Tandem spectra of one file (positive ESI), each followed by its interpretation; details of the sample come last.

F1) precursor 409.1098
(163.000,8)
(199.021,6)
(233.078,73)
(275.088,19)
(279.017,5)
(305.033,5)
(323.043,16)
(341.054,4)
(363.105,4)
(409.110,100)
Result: Fragments: 275.088 C13H16NaO5+, 233.078 C11H14NaO4+, 199.021 C6H8NaO6+, 163.000 C6H4NaO4+. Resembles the [M+Na]+ spectrum of 6-(3-benzoyloxy-2-hydroxypropoxy)-3,4,5-trihydroxyoxane-2-carboxylic acid (O=C(OCC(O)COC1OC(C(=O)O)C(O)C(O)C1O)c1ccccc1, m/z 395.0949); the precursor differs by +CH2. That gives C17H22O10 ([M+Na]+). The scaffold is a hypothesis.

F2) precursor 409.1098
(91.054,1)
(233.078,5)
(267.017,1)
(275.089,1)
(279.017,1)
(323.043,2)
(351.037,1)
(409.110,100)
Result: Likely formula C17H22O10 ([M+Na]+, ion C17H22NaO10+). (p = 0.92).

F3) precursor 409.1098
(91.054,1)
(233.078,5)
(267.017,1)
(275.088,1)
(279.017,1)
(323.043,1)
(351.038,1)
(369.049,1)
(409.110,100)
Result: Likely formula C17H22O10 ([M+Na]+, ion C17H22NaO10+). (p = 0.92).

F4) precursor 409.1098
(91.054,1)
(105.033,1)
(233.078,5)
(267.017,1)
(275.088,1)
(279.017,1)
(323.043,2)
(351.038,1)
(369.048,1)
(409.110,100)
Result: Main product ions: 275.088 C13H16NaO5+, 233.078 C11H14NaO4+, 105.033 C7H5O+, 91.054 C7H7+. Likely formula C17H22O10 ([M+Na]+, ion C17H22NaO10+). (p = 0.92).

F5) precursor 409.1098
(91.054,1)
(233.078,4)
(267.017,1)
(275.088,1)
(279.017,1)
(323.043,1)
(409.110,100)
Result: Likely formula C17H22O10 ([M+Na]+, ion C17H22NaO10+). (p = 0.92).

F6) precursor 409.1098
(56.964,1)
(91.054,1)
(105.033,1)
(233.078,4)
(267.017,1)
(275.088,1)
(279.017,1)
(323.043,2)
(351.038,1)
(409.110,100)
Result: Likely formula C17H22O10 ([M+Na]+, ion C17H22NaO10+). (p = 0.92).

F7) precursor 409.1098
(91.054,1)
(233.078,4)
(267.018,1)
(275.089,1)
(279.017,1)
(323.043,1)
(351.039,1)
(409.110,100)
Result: Likely formula C17H22O10 ([M+Na]+, ion C17H22NaO10+). (p = 0.92).

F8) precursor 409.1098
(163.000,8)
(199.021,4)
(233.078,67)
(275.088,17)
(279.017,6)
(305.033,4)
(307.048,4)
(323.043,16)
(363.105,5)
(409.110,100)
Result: Likely formula C17H22O10 ([M+Na]+, ion C17H22NaO10+). (p = 0.98).

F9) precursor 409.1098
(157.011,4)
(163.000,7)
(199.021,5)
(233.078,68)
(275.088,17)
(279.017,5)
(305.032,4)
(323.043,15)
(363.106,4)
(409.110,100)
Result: Assigned ions: 275.088 C13H16NaO5+, 233.078 C11H14NaO4+, 163.000 C6H4NaO4+. Likely formula C17H22O10 ([M+Na]+, ion C17H22NaO10+). (p = 0.98).

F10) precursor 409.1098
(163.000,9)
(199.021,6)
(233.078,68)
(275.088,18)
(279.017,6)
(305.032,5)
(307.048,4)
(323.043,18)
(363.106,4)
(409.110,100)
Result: Assigned ions: 275.088 C13H16NaO5+, 233.078 C11H14NaO4+, 163.000 C6H4NaO4+. Likely formula C17H22O10 ([M+Na]+, ion C17H22NaO10+). (p = 0.98).

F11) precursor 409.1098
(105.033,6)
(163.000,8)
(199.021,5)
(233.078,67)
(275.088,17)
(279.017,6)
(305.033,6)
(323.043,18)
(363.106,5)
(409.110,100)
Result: Likely formula C17H22O10 ([M+Na]+, ion C17H22NaO10+). (p = 0.98).

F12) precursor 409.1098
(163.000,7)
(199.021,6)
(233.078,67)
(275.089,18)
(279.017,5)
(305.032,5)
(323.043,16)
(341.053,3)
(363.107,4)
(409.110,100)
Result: Fragment formulas: 275.089 C13H16NaO5+, 233.078 C11H14NaO4+, 163.000 C6H4NaO4+. Likely formula C17H22O10 ([M+Na]+, ion C17H22NaO10+). (p = 0.98).

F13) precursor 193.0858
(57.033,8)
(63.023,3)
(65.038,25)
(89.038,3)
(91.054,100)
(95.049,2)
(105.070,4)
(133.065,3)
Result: Ion formula C11H13O3+; adduct and structure open. May be an in-source fragment. (p = 1.00).

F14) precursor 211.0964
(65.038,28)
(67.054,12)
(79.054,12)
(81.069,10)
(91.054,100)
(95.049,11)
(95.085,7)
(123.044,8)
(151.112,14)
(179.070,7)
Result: Likely formula C11H14O4 ([M+H]+, ion C11H15O4+). (p = 0.90).
Structure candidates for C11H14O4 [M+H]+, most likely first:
- 0.45 Dimethyl carbate, COC(=O)C1C2C=CC(C2)C1C(=O)OC
- 0.55 something else

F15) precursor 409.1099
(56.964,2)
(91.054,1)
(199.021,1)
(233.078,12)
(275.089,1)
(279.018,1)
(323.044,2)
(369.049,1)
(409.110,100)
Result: Main product ions: 275.089 C13H16NaO5+, 233.078 C11H14NaO4+, 91.054 C7H7+. Likely formula C17H22O10 ([M+Na]+, ion C17H22NaO10+). (p = 0.92).

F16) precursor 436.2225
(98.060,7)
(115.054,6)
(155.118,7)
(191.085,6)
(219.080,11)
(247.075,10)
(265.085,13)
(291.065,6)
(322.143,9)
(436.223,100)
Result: Likely formula C25H29N3O4 ([M+H]+, ion C25H30N3O4+). (p = 0.96).

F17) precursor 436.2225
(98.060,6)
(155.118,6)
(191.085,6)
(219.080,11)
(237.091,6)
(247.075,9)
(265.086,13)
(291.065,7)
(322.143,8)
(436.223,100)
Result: Likely formula C25H29N3O4 ([M+H]+, ion C25H30N3O4+). (p = 0.95).

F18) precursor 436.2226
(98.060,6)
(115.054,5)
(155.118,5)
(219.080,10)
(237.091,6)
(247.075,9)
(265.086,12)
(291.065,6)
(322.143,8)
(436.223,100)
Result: Fragment formulas: 265.086 C17H13O3+, 219.080 C16H11O+. Likely formula C25H29N3O4 ([M+H]+, ion C25H30N3O4+). (p = 0.96).

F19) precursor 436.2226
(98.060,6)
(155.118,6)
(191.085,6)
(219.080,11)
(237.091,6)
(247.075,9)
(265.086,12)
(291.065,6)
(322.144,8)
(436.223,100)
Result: Fragment formulas: 322.144 C20H20NO3+, 265.086 C17H13O3+, 247.075 C17H11O2+, 219.080 C16H11O+. Likely formula C25H29N3O4 ([M+H]+, ion C25H30N3O4+). (p = 0.96).

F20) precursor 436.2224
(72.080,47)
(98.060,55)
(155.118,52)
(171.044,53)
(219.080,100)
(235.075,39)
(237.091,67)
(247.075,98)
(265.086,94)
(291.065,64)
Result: Likely formula C25H29N3O4 ([M+H]+, ion C25H30N3O4+). (p = 0.95).
